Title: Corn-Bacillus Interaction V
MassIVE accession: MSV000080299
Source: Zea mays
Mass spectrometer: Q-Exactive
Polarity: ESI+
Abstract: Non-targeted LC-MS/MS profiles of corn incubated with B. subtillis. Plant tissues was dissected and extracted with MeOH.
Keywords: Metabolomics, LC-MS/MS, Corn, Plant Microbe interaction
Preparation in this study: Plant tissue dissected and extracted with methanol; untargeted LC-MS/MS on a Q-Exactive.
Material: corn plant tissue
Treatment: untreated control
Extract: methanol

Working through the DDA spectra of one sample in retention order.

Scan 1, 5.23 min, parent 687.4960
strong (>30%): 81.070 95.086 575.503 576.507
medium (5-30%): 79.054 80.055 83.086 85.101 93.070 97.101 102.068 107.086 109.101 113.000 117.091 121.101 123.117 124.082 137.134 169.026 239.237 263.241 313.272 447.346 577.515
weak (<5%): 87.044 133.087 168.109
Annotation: Likely formula C38H71O8P ([M+H]+, ion C38H72O8P+). Class: Glycerophospholipids. (p = 0.96).
Peak assignments: 575.503 C37H67O4+; 447.346 C28H47O4+; 239.237 C16H31O+; 169.026 C4H10O5P+; 123.117 C9H15+; 121.101 C9H13+; 117.091 C6H13O2+; 113.000 CH6O4P+; 109.101 C8H13+; 107.086 C8H11+; 97.101 C7H13+; 95.086 C7H11+; 93.070 C7H9+; 87.044 C4H7O2+; 85.101 C6H13+; 83.086 C6H11+; 81.070 C6H9+; 79.054 C6H7+
Candidates for C38H71O8P [M+H]+, with the chance of each: 30% CCCCCC=CCC=CCCCCCCCC(=O)OC(COC(=O)CCCCCCCCCCCCCCC)COP(=O)(O)OC; 5% CCCCCC=CCC=CCCCCCCCC(=O)OCC(COP(=O)(O)OC)OC(=O)CCCCCCCCCCCCCCC (in silico); 65% none of these

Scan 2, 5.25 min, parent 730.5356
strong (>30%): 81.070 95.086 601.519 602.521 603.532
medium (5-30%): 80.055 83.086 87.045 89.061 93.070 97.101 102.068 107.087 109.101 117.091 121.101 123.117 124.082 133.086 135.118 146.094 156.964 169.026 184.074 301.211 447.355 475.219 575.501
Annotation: Likely formula C40H76NO8P ([M+H]+, ion C40H77NO8P+). Class: Glycerophospholipids. (p = 0.91).
Peak assignments: 601.519 C39H69O4+; 184.074 C5H15NO4P+; 169.026 C4H10O5P+; 123.117 C9H15+; 121.101 C9H13+; 117.091 C6H13O2+; 109.101 C8H13+; 97.101 C7H13+; 95.086 C7H11+; 93.070 C7H9+; 87.045 C4H7O2+; 83.086 C6H11+; 81.070 C6H9+

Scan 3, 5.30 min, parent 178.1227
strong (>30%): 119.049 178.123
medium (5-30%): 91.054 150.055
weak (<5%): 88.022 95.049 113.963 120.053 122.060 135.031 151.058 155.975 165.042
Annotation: Composition C11H16NO+; not identified further. (p = 0.96).
Peak assignments: 178.123 C11H16NO+ precursor; 119.049 C8H7O+ (loss of C3H9N); 91.054 C7H7+ (loss of C4H9NO)
